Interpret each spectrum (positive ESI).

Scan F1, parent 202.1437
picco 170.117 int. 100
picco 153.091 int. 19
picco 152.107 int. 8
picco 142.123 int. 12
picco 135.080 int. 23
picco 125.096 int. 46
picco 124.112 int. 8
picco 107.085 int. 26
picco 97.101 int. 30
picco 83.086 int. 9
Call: Composition C10H20NO3+; not identified further. Class: Fatty Acyls. (p = 1.00). Retention 5.6 min.
Fragment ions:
- m/z 83.086 C6H11+
- m/z 97.101 C7H13+
- m/z 107.085 C8H11+ (C2H9NO3 lost)
- m/z 124.112 C8H14N+ (C2H6O3 lost)
- m/z 125.096 C8H13O+ (C2H7NO2 lost)
- m/z 135.080 C9H11O+ (CH9NO2 lost)
- m/z 142.123 C8H16NO+ (C2H4O2 lost)
- m/z 152.107 C9H14NO+ (CH6O2 lost)
- m/z 153.091 C9H13O2+ (CH7NO lost)
- m/z 170.117 C9H16NO2+ (CH4O lost)

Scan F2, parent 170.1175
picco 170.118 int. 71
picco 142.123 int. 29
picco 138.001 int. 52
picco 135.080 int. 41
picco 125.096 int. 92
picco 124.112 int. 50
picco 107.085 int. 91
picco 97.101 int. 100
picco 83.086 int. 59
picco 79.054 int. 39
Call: Composition C9H16NO2+; not identified further. Possibly formed in the source. (p = 1.00). Retention 5.6 min.
Fragment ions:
- m/z 79.054 C6H7+ (C3H9NO2 lost)
- m/z 83.086 C6H11+ (C3H5NO2 lost)
- m/z 97.101 C7H13+ (C2H3NO2 lost)
- m/z 107.085 C8H11+ (CH5NO2 lost)
- m/z 124.112 C8H14N+ (CH2O2 lost)
- m/z 125.096 C8H13O+ (CH3NO lost)
- m/z 135.080 C9H11O+ (H2O + NH3 lost)
- m/z 142.123 C8H16NO+ (CO lost)
- m/z 170.118 precursor

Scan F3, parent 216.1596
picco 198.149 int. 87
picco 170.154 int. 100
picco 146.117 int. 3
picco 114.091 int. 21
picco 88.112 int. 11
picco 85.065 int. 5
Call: Ion C11H22NO3+, likely [M+H]+ of C11H21NO3; structure open. Class: Fatty Acyls. (p = 1.00). Retention 5.7 min.
Fragment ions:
- m/z 85.065 C5H9O+
- m/z 88.112 C5H14N+
- m/z 114.091 C6H12NO+
- m/z 170.154 C10H20NO+ (CH2O2 lost)
- m/z 198.149 C11H20NO2+ (H2O lost)
Structure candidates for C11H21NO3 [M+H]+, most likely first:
- 6-oxo-6-(pentylamino)hexanoic acid, CCCCCNC(=O)CCCCC(=O)O (39%)
- 6-(3-methylbutylamino)-6-oxohexanoic acid, CC(C)CCNC(=O)CCCCC(=O)O (19%)
- 6-(2-methylbutylamino)-6-oxohexanoic acid, CCC(C)CNC(=O)CCCCC(=O)O (9%)
- none of these (33%)

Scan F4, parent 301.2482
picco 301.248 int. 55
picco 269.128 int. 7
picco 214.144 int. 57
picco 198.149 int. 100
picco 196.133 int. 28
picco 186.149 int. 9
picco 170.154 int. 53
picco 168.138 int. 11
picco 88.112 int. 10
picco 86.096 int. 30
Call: Ion C16H33N2O3+, likely [M+H]+ of C16H32N2O3; structure open. (p = 0.99). Retention 5.6 min.
Fragment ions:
- m/z 86.096 C5H12N+
- m/z 88.112 C5H14N+
- m/z 168.138 C10H18NO+
- m/z 170.154 C10H20NO+
- m/z 186.149 C10H20NO2+
- m/z 198.149 C11H20NO2+
- m/z 214.144 C11H20NO3+ (C5H13N lost)
- m/z 301.248 precursor
Structure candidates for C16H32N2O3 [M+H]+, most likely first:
- CCCCCNC(=O)CCCCC(=O)NCCCCCO (in silico) (18%)
- none of these (82%)

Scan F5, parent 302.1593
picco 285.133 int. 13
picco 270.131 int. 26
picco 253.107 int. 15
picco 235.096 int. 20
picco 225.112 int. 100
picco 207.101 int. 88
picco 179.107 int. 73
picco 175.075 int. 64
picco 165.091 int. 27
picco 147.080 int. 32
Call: Ion C14H24NO6+, likely [M+NH4]+ of C14H20O6; structure open. (p = 1.00). Retention 5.7 min.
Fragment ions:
- m/z 147.080 C10H11O+
- m/z 165.091 C10H13O2+
- m/z 175.075 C11H11O2+
- m/z 179.107 C11H15O2+
- m/z 207.101 C12H15O3+ (C2H9NO3 lost)
- m/z 225.112 C12H17O4+ (C2H7NO2 lost)
- m/z 235.096 C13H15O4+ (CH9NO2 lost)
- m/z 253.107 C13H17O5+ (CH7NO lost)
- m/z 285.133 C14H21O6+ (NH3 lost)

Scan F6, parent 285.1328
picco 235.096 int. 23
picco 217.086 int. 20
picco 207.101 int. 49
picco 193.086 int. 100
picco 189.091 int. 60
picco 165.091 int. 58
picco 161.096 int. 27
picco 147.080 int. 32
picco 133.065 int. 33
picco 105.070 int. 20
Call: Ion C14H21O6+, likely [M+H]+ of C14H20O6; structure open. (p = 0.86). Retention 5.5 min.
Fragment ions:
- m/z 105.070 C8H9+
- m/z 133.065 C9H9O+
- m/z 147.080 C10H11O+
- m/z 161.096 C11H13O+
- m/z 165.091 C10H13O2+
- m/z 189.091 C12H13O2+ (C2H8O4 lost)
- m/z 193.086 C11H13O3+ (C3H8O3 lost)
- m/z 207.101 C12H15O3+ (C2H6O3 lost)
- m/z 217.086 C13H13O3+ (CH8O3 lost)
- m/z 235.096 C13H15O4+ (CH6O2 lost)

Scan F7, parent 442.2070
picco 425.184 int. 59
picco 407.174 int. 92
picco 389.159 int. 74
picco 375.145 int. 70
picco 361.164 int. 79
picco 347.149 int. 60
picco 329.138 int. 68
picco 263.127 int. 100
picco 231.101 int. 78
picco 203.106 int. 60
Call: Composition C21H32NO9+; not identified further. (p = 0.97). Retention 5.9 min.
Fragment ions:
- m/z 203.106 C13H15O2+
- m/z 231.101 C14H15O3+
- m/z 263.127 C15H19O4+
- m/z 329.138 C19H21O5+
- m/z 347.149 C19H23O6+ (C2H9NO3 lost)
- m/z 361.164 C20H25O6+ (CH7NO3 lost)
- m/z 375.145 C20H23O7+ (CH9NO2 lost)
- m/z 389.159 C21H25O7+ (2 H2O + NH3 lost)

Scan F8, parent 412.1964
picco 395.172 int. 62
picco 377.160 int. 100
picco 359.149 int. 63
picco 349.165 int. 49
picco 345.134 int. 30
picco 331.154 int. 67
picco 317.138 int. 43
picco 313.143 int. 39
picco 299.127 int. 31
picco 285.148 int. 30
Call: Ion C20H30NO8+, likely [M+NH4]+ of C20H26O8; structure open. (p = 0.96). Retention 5.9 min.
Fragment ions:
- m/z 285.148 C18H21O3+
- m/z 299.127 C18H19O4+
- m/z 313.143 C19H21O4+ (CH9NO4 lost)
- m/z 317.138 C18H21O5+ (C2H9NO3 lost)
- m/z 331.154 C19H23O5+ (CH7NO3 lost)
- m/z 345.134 C19H21O6+ (CH9NO2 lost)
- m/z 349.165 C19H25O6+ (CH5NO2 lost)
- m/z 359.149 C20H23O6+ (2 H2O + NH3 lost)
- m/z 377.160 C20H25O7+ (H2O + NH3 lost)

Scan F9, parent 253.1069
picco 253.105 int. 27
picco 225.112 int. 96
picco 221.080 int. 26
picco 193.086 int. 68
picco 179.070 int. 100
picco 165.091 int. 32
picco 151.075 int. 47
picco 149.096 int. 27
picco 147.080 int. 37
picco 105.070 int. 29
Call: Composition C13H17O5+; not identified further. (p = 1.00). Retention 5.7 min.
Fragment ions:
- m/z 105.070 C8H9+
- m/z 147.080 C10H11O+
- m/z 149.096 C10H13O+
- m/z 151.075 C9H11O2+
- m/z 165.091 C10H13O2+ (C3H4O3 lost)
- m/z 179.070 C10H11O3+ (C3H6O2 lost)
- m/z 193.086 C11H13O3+ (C2H4O2 lost)
- m/z 225.112 C12H17O4+ (CO lost)
- m/z 253.105 precursor

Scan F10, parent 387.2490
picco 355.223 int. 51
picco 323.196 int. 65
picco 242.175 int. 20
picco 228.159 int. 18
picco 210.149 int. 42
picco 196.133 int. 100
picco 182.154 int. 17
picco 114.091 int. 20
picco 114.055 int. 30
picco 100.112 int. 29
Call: Ion C19H35N2O6+, likely [M+H]+ of C19H34N2O6; structure open. (p = 0.99). Retention 5.9 min.
Fragment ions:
- m/z 100.112 C6H14N+
- m/z 114.055 C5H8NO2+
- m/z 114.091 C6H12NO+
- m/z 182.154 C11H20NO+
- m/z 196.133 C11H18NO2+
- m/z 210.149 C12H20NO2+
- m/z 228.159 C12H22NO3+
- m/z 242.175 C13H24NO3+
- m/z 323.196 C17H27N2O4+ (C2H8O2 lost)
- m/z 355.223 C18H31N2O5+ (CH4O lost)

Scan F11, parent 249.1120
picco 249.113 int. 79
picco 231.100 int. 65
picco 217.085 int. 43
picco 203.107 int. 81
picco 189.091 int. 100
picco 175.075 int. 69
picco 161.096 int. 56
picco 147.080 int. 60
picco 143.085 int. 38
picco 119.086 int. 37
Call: Composition C14H17O4+; not identified further. (p = 1.00). Retention 5.5 min.
Fragment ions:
- m/z 119.086 C9H11+
- m/z 143.085 C11H11+
- m/z 147.080 C10H11O+
- m/z 161.096 C11H13O+ (C3H4O3 lost)
- m/z 175.075 C11H11O2+ (C3H6O2 lost)
- m/z 189.091 C12H13O2+ (C2H4O2 lost)
- m/z 203.107 C13H15O2+ (CH2O2 lost)
- m/z 217.085 C13H13O3+ (CH4O lost)
- m/z 249.113 precursor

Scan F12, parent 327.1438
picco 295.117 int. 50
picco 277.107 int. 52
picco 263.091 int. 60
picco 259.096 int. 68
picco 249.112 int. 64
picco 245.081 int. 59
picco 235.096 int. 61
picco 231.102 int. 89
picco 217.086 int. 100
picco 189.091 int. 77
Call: Composition C16H23O7+; not identified further. (p = 1.00). Retention 5.6 min.
Fragment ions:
- m/z 189.091 C12H13O2+
- m/z 217.086 C13H13O3+
- m/z 231.102 C14H15O3+ (C2H8O4 lost)
- m/z 235.096 C13H15O4+ (C3H8O3 lost)
- m/z 245.081 C14H13O4+ (C2H10O3 lost)
- m/z 249.112 C14H17O4+ (C2H6O3 lost)
- m/z 259.096 C15H15O4+ (CH8O3 lost)
- m/z 263.091 C14H15O5+ (C2H8O2 lost)
- m/z 277.107 C15H17O5+ (CH6O2 lost)
- m/z 295.117 C15H19O6+ (CH4O lost)

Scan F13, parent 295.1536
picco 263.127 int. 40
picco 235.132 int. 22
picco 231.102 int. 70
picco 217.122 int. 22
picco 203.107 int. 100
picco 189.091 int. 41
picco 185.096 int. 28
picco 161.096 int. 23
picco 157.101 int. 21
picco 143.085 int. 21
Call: Composition C16H23O5+; not identified further. (p = 1.00). Retention 5.8 min.
Fragment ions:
- m/z 143.085 C11H11+
- m/z 157.101 C12H13+
- m/z 161.096 C11H13O+
- m/z 185.096 C13H13O+
- m/z 189.091 C12H13O2+
- m/z 203.107 C13H15O2+ (C3H8O3 lost)
- m/z 217.122 C14H17O2+ (C2H6O3 lost)
- m/z 231.102 C14H15O3+ (C2H8O2 lost)
- m/z 235.132 C14H19O3+ (C2H4O2 lost)
- m/z 263.127 C15H19O4+ (CH4O lost)

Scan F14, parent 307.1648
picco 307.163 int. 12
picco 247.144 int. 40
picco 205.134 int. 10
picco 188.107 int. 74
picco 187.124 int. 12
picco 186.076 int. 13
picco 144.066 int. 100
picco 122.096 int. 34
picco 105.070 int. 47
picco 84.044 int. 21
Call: Ion C16H23N2O4+, likely [M+H]+ of C16H22N2O4; structure open. (p = 0.96). Retention 5.6 min.
Fragment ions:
- m/z 84.044 C4H6NO+
- m/z 105.070 C8H9+
- m/z 122.096 C8H12N+
- m/z 144.066 C6H10NO3+
- m/z 186.076 C8H12NO4+
- m/z 187.124 C12H15N2+
- m/z 188.107 C12H14NO+
- m/z 205.134 C12H17N2O+
- m/z 247.144 C14H19N2O2+ (C2H4O2 lost)
- m/z 307.163 precursor
Structure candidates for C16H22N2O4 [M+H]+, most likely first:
- COC(=O)C(CCC(=O)NCCc1ccccc1)NC(C)=O (in silico) (21%)
- none of these (79%)

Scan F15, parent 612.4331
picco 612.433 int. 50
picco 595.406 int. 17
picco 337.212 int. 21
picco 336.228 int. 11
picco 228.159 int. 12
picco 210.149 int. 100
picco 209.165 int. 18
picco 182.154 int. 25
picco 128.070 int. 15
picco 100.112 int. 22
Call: Ion C31H58N5O7+, likely [M+H]+ of C31H57N5O7; structure open. (p = 0.98). Retention 5.5 min.
Fragment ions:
- m/z 100.112 C6H14N+
- m/z 128.070 C6H10NO2+
- m/z 182.154 C11H20NO+
- m/z 209.165 C12H21N2O+
- m/z 210.149 C12H20NO2+
- m/z 228.159 C12H22NO3+
- m/z 336.228 C18H30N3O3+
- m/z 337.212 C18H29N2O4+
- m/z 595.406 C31H55N4O7+ (NH3 lost)
- m/z 612.433 precursor

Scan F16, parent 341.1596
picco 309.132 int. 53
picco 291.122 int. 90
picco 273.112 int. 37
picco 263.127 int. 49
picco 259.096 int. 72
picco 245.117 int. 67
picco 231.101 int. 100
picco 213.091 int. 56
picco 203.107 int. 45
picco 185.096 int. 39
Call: Ion C17H25O7+, likely [M+H]+ of C17H24O7; structure open. (p = 0.97). Retention 5.9 min.
Fragment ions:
- m/z 185.096 C13H13O+
- m/z 203.107 C13H15O2+
- m/z 213.091 C14H13O2+
- m/z 231.101 C14H15O3+
- m/z 245.117 C15H17O3+ (C2H8O4 lost)
- m/z 259.096 C15H15O4+ (C2H10O3 lost)
- m/z 263.127 C15H19O4+ (C2H6O3 lost)
- m/z 273.112 C16H17O4+ (CH8O3 lost)
- m/z 291.122 C16H19O5+ (CH6O2 lost)

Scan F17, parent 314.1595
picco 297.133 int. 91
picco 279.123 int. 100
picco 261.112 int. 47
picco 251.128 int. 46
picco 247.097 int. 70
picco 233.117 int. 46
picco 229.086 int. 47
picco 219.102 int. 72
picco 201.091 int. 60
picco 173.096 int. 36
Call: Composition C15H24NO6+; not identified further. (p = 1.00). Retention 5.9 min.
Fragment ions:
- m/z 173.096 C12H13O+
- m/z 201.091 C13H13O2+
- m/z 219.102 C13H15O3+ (C2H9NO3 lost)
- m/z 229.086 C14H13O3+ (CH11NO3 lost)
- m/z 233.117 C14H17O3+ (CH7NO3 lost)
- m/z 247.097 C14H15O4+ (CH9NO2 lost)
- m/z 251.128 C14H19O4+ (CH5NO2 lost)
- m/z 261.112 C15H17O4+ (2 H2O + NH3 lost)
- m/z 279.123 C15H19O5+ (H2O + NH3 lost)
- m/z 297.133 C15H21O6+ (NH3 lost)

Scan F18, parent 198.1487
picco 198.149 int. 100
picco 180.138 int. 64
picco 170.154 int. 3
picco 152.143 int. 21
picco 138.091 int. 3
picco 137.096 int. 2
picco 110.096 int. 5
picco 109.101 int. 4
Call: Composition C11H20NO2+; not identified further. (p = 1.00). Retention 5.5 min.
Fragment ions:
- m/z 109.101 C8H13+ (C3H7NO2 lost)
- m/z 110.096 C7H12N+ (C4H8O2 lost)
- m/z 138.091 C8H12NO+ (C3H8O lost)
- m/z 152.143 C10H18N+ (CH2O2 lost)
- m/z 170.154 C10H20NO+ (CO lost)
- m/z 180.138 C11H18NO+ (H2O lost)
- m/z 198.149 precursor

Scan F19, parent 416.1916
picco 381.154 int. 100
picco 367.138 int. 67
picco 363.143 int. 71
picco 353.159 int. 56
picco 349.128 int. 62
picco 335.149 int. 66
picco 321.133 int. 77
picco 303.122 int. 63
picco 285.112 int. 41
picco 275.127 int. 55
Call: Ion C19H30NO9+, likely [M+NH4]+ of C19H26O9; structure open. (p = 0.95). Retention 5.9 min.
Fragment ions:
- m/z 275.127 C16H19O4+
- m/z 285.112 C17H17O4+
- m/z 303.122 C17H19O5+
- m/z 321.133 C17H21O6+ (C2H9NO3 lost)
- m/z 335.149 C18H23O6+ (CH7NO3 lost)
- m/z 349.128 C18H21O7+ (CH9NO2 lost)
- m/z 353.159 C18H25O7+ (CH5NO2 lost)
- m/z 363.143 C19H23O7+ (2 H2O + NH3 lost)
- m/z 367.138 C18H23O8+ (CH7NO lost)
- m/z 381.154 C19H25O8+ (H2O + NH3 lost)

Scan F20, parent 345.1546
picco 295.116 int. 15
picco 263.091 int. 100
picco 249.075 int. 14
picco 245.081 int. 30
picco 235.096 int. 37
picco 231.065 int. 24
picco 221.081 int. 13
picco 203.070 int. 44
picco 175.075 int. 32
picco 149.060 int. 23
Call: Ion C16H25O8+, likely [M+H]+ of C16H24O8; structure open. Class: Carboxylic acids and derivatives. (p = 0.97). Retention 5.6 min.
Fragment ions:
- m/z 149.060 C9H9O2+
- m/z 175.075 C11H11O2+
- m/z 231.065 C13H11O4+
- m/z 235.096 C13H15O4+
- m/z 245.081 C14H13O4+
- m/z 249.075 C13H13O5+ (C3H12O3 lost)
- m/z 263.091 C14H15O5+ (C2H10O3 lost)

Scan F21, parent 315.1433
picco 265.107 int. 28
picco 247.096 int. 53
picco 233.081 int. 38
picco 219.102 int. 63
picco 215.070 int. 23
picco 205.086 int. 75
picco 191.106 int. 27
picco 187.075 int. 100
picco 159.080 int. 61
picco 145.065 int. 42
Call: Ion C15H23O7+, likely [M+H]+ of C15H22O7; structure open. (p = 0.97). Retention 5.8 min.
Fragment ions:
- m/z 145.065 C10H9O+
- m/z 159.080 C11H11O+
- m/z 187.075 C12H11O2+
- m/z 191.106 C12H15O2+
- m/z 205.086 C12H13O3+
- m/z 215.070 C13H11O3+
- m/z 219.102 C13H15O3+ (C2H8O4 lost)
- m/z 233.081 C13H13O4+ (C2H10O3 lost)
- m/z 247.096 C14H15O4+ (CH8O3 lost)
- m/z 265.107 C14H17O5+ (CH6O2 lost)

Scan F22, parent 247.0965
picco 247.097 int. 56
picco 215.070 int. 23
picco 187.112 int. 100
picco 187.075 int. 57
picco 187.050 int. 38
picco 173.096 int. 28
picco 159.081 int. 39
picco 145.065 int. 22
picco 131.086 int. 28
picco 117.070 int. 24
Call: Composition C14H15O4+; not identified further. (p = 1.00). Retention 5.8 min.
Fragment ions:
- m/z 117.070 C9H9+
- m/z 131.086 C10H11+
- m/z 145.065 C10H9O+
- m/z 159.081 C11H11O+ (C3H4O3 lost)
- m/z 173.096 C12H13O+ (C2H2O3 lost)
- m/z 187.075 C12H11O2+ (C2H4O2 lost)
- m/z 215.070 C13H11O3+ (CH4O lost)
- m/z 247.097 precursor

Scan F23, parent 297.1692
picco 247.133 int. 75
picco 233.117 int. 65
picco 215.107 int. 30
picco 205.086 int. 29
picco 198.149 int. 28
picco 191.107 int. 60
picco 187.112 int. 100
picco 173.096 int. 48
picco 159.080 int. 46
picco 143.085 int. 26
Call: Ion C16H25O5+, likely [M+H]+ of C16H24O5; structure open. (p = 0.90). Retention 5.9 min.
Fragment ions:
- m/z 143.085 C11H11+
- m/z 159.080 C11H11O+
- m/z 187.112 C13H15O+
- m/z 191.107 C12H15O2+
- m/z 215.107 C14H15O2+ (C2H10O3 lost)
- m/z 233.117 C14H17O3+ (C2H8O2 lost)
- m/z 247.133 C15H19O3+ (CH6O2 lost)

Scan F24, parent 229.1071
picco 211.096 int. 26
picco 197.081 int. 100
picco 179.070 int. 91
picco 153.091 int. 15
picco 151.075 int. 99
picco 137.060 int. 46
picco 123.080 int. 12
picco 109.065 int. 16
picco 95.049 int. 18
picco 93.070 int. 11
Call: Ion C11H17O5+, likely [M+H]+ of C11H16O5; structure open. (p = 0.99). Retention 5.5 min.
Fragment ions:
- m/z 93.070 C7H9+
- m/z 95.049 C6H7O+
- m/z 109.065 C7H9O+
- m/z 123.080 C8H11O+
- m/z 137.060 C8H9O2+ (C3H8O3 lost)
- m/z 151.075 C9H11O2+ (C2H6O3 lost)
- m/z 153.091 C9H13O2+ (C2H4O3 lost)
- m/z 179.070 C10H11O3+ (CH6O2 lost)
- m/z 197.081 C10H13O4+ (CH4O lost)
- m/z 211.096 C11H15O4+ (H2O lost)

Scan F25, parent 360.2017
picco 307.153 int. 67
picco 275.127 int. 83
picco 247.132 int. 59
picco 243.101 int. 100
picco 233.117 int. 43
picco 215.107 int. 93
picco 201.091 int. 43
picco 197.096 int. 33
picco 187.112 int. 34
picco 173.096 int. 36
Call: Ion C17H30NO7+, likely [M+NH4]+ of C17H26O7; structure open. (p = 0.99). Retention 5.9 min.
Fragment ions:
- m/z 173.096 C12H13O+
- m/z 187.112 C13H15O+
- m/z 197.096 C14H13O+
- m/z 215.107 C14H15O2+
- m/z 233.117 C14H17O3+
- m/z 243.101 C15H15O3+
- m/z 247.132 C15H19O3+
- m/z 275.127 C16H19O4+ (CH11NO3 lost)
- m/z 307.153 C17H23O5+ (2 H2O + NH3 lost)

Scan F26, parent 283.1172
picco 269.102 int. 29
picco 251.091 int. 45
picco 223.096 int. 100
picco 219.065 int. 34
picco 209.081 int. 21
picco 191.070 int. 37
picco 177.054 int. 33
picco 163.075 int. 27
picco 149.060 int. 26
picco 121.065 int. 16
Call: Composition C14H19O6+; not identified further. (p = 1.00). Retention 5.9 min.
Fragment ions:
- m/z 121.065 C8H9O+
- m/z 149.060 C9H9O2+
- m/z 163.075 C10H11O2+
- m/z 177.054 C10H9O3+
- m/z 191.070 C11H11O3+ (C3H8O3 lost)
- m/z 209.081 C11H13O4+ (C3H6O2 lost)
- m/z 219.065 C12H11O4+ (C2H8O2 lost)
- m/z 223.096 C12H15O4+ (C2H4O2 lost)
- m/z 251.091 C13H15O5+ (CH4O lost)
- m/z 269.102 C13H17O6+ (CH2 lost)

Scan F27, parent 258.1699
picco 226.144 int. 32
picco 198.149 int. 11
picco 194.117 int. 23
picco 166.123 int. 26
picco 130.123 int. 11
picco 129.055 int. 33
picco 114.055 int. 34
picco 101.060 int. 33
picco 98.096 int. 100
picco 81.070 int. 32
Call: Composition C13H24NO4+; not identified further. (p = 0.99). Retention 5.8 min.
Fragment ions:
- m/z 81.070 C6H9+
- m/z 98.096 C6H12N+
- m/z 101.060 C5H9O2+
- m/z 114.055 C5H8NO2+
- m/z 129.055 C6H9O3+
- m/z 130.123 C7H16NO+
- m/z 166.123 C10H16NO+ (C3H8O3 lost)
- m/z 194.117 C11H16NO2+ (C2H8O2 lost)
- m/z 198.149 C11H20NO2+ (C2H4O2 lost)
- m/z 226.144 C12H20NO3+ (CH4O lost)

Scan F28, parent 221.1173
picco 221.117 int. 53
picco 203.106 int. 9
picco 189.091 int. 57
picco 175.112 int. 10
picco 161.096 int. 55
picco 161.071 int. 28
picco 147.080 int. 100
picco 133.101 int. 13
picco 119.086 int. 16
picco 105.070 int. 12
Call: Composition C13H17O3+; not identified further. (p = 1.00). Retention 5.7 min.
Fragment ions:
- m/z 105.070 C8H9+
- m/z 119.086 C9H11+
- m/z 133.101 C10H13+ (C3H4O3 lost)
- m/z 147.080 C10H11O+ (C3H6O2 lost)
- m/z 161.096 C11H13O+ (C2H4O2 lost)
- m/z 175.112 C12H15O+ (CH2O2 lost)
- m/z 189.091 C12H13O2+ (CH4O lost)
- m/z 203.106 C13H15O2+ (H2O lost)
- m/z 221.117 precursor

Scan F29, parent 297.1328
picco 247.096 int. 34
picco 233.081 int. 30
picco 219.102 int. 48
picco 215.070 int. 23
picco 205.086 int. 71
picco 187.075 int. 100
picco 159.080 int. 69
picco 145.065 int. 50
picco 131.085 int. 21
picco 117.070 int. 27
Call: Composition C15H21O6+; not identified further. (p = 1.00). Retention 5.7 min.
Fragment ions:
- m/z 117.070 C9H9+
- m/z 131.085 C10H11+
- m/z 145.065 C10H9O+
- m/z 159.080 C11H11O+
- m/z 187.075 C12H11O2+
- m/z 205.086 C12H13O3+ (C3H8O3 lost)
- m/z 215.070 C13H11O3+ (C2H10O3 lost)
- m/z 219.102 C13H15O3+ (C2H6O3 lost)
- m/z 233.081 C13H13O4+ (C2H8O2 lost)
- m/z 247.096 C14H15O4+ (CH6O2 lost)

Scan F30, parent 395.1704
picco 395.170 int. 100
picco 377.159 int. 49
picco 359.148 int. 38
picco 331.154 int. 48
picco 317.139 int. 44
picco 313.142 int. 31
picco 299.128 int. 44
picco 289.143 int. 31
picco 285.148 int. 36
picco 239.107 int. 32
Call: Composition C20H27O8+; not identified further. (p = 1.00). Retention 5.8 min.
Fragment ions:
- m/z 285.148 C18H21O3+
- m/z 289.143 C17H21O4+
- m/z 299.128 C18H19O4+ (C2H8O4 lost)
- m/z 313.142 C19H21O4+ (CH6O4 lost)
- m/z 317.139 C18H21O5+ (C2H6O3 lost)
- m/z 331.154 C19H23O5+ (CH2O2 + H2O lost)
- m/z 359.148 C20H23O6+ (2 H2O lost)
- m/z 377.159 C20H25O7+ (H2O lost)
- m/z 395.170 precursor

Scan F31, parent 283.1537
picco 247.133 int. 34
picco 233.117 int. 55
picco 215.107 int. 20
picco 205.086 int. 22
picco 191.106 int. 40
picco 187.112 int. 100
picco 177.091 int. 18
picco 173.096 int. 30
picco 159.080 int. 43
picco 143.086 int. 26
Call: Composition C15H23O5+; not identified further. (p = 1.00). Retention 5.8 min.
Fragment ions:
- m/z 143.086 C11H11+
- m/z 173.096 C12H13O+
- m/z 177.091 C11H13O2+
- m/z 187.112 C13H15O+ (C2H8O4 lost)
- m/z 191.106 C12H15O2+ (C3H8O3 lost)
- m/z 205.086 C12H13O3+ (C3H10O2 lost)
- m/z 215.107 C14H15O2+ (CH8O3 lost)
- m/z 233.117 C14H17O3+ (CH6O2 lost)
- m/z 247.133 C15H19O3+ (2 H2O lost)

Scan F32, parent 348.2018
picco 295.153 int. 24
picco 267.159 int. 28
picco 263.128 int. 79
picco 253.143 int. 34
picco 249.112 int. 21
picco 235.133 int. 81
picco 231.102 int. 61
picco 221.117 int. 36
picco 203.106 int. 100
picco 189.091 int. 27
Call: Ion C16H30NO7+, likely [M+NH4]+ of C16H26O7; structure open. (p = 0.99). Retention 5.8 min.
Fragment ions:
- m/z 189.091 C12H13O2+
- m/z 203.106 C13H15O2+
- m/z 221.117 C13H17O3+
- m/z 231.102 C14H15O3+
- m/z 235.133 C14H19O3+
- m/z 249.112 C14H17O4+ (C2H13NO3 lost)
- m/z 253.143 C14H21O4+ (C2H9NO3 lost)
- m/z 263.128 C15H19O4+ (CH11NO3 lost)
- m/z 267.159 C15H23O4+ (CH7NO3 lost)
- m/z 295.153 C16H23O5+ (2 H2O + NH3 lost)

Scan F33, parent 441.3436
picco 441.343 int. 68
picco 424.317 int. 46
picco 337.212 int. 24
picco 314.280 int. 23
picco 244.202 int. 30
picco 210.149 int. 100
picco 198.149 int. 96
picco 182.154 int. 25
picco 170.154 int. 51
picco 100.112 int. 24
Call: Ion C23H45N4O4+, likely [M+H]+ of C23H44N4O4; structure open. (p = 0.98). Retention 5.8 min.
Fragment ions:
- m/z 100.112 C6H14N+
- m/z 170.154 C10H20NO+
- m/z 182.154 C11H20NO+
- m/z 198.149 C11H20NO2+
- m/z 210.149 C12H20NO2+
- m/z 244.202 C12H26N3O2+
- m/z 314.280 C17H36N3O2+
- m/z 424.317 C23H42N3O4+ (NH3 lost)
- m/z 441.343 precursor

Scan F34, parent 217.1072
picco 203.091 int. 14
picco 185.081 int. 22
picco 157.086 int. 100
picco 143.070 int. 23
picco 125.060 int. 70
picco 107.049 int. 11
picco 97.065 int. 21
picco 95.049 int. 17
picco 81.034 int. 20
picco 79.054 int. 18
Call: Ion C10H17O5+, likely [M+H]+ of C10H16O5; structure open. (p = 0.97). Retention 5.6 min.
Fragment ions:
- m/z 79.054 C6H7+
- m/z 81.034 C5H5O+
- m/z 95.049 C6H7O+
- m/z 97.065 C6H9O+
- m/z 107.049 C7H7O+
- m/z 125.060 C7H9O2+ (C3H8O3 lost)
- m/z 143.070 C7H11O3+ (C3H6O2 lost)
- m/z 157.086 C8H13O3+ (C2H4O2 lost)
- m/z 185.081 C9H13O4+ (CH4O lost)
- m/z 203.091 C9H15O5+ (CH2 lost)

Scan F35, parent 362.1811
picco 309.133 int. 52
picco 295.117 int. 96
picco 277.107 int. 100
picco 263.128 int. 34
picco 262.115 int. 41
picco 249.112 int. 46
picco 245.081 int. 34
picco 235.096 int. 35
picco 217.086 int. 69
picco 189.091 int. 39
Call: Ion C16H28NO8+, likely [M+NH4]+ of C16H24O8; structure open. (p = 0.97). Retention 5.9 min.
Fragment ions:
- m/z 189.091 C12H13O2+
- m/z 217.086 C13H13O3+
- m/z 235.096 C13H15O4+
- m/z 245.081 C14H13O4+
- m/z 249.112 C14H17O4+
- m/z 263.128 C15H19O4+ (CH9NO4 lost)
- m/z 277.107 C15H17O5+ (CH11NO3 lost)
- m/z 295.117 C15H19O6+ (CH9NO2 lost)
- m/z 309.133 C16H21O6+ (2 H2O + NH3 lost)

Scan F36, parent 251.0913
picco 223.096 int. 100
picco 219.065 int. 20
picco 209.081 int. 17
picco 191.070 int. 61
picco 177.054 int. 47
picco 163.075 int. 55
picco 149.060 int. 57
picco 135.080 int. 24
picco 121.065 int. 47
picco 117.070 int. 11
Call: Composition C13H15O5+; not identified further. (p = 1.00). Retention 5.9 min.
Fragment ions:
- m/z 117.070 C9H9+
- m/z 121.065 C8H9O+
- m/z 135.080 C9H11O+
- m/z 149.060 C9H9O2+
- m/z 163.075 C10H11O2+ (C3H4O3 lost)
- m/z 177.054 C10H9O3+ (C3H6O2 lost)
- m/z 191.070 C11H11O3+ (C2H4O2 lost)
- m/z 209.081 C11H13O4+ (C2H2O lost)
- m/z 219.065 C12H11O4+ (CH4O lost)
- m/z 223.096 C12H15O4+ (CO lost)

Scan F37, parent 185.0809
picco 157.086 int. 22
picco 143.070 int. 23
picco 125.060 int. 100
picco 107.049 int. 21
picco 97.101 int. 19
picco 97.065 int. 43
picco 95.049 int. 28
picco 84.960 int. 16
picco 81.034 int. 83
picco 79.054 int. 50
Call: Composition C9H13O4+; not identified further. (p = 1.00) May be an in-source fragment of F34. Retention 5.6 min.
Fragment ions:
- m/z 79.054 C6H7+
- m/z 81.034 C5H5O+
- m/z 95.049 C6H7O+ (C3H6O3 lost)
- m/z 97.065 C6H9O+ (C3H4O3 lost)
- m/z 97.101 C7H13+ (C2O4 lost)
- m/z 107.049 C7H7O+ (C2H6O3 lost)
- m/z 125.060 C7H9O2+ (C2H4O2 lost)
- m/z 143.070 C7H11O3+ (C2H2O lost)
- m/z 157.086 C8H13O3+ (CO lost)

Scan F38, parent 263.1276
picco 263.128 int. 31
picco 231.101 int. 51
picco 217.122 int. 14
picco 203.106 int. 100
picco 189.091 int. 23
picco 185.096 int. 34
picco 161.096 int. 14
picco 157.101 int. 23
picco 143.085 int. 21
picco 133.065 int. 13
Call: Composition C15H19O4+; not identified further. (p = 1.00) Co-elutes with F32, which gives this ion as a fragment: possibly formed in the source. Retention 5.8 min.
Fragment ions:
- m/z 133.065 C9H9O+
- m/z 143.085 C11H11+
- m/z 157.101 C12H13+
- m/z 161.096 C11H13O+
- m/z 185.096 C13H13O+ (C2H6O3 lost)
- m/z 189.091 C12H13O2+ (C3H6O2 lost)
- m/z 203.106 C13H15O2+ (C2H4O2 lost)
- m/z 217.122 C14H17O2+ (CH2O2 lost)
- m/z 231.101 C14H15O3+ (CH4O lost)
- m/z 263.128 precursor

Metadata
Source given for the study: environmental samples
Mass spectrometer: Q Exactive
Sample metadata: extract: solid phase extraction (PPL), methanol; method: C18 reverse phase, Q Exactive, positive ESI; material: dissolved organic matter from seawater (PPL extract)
Data set: Lab ETNP 2017 and 2018
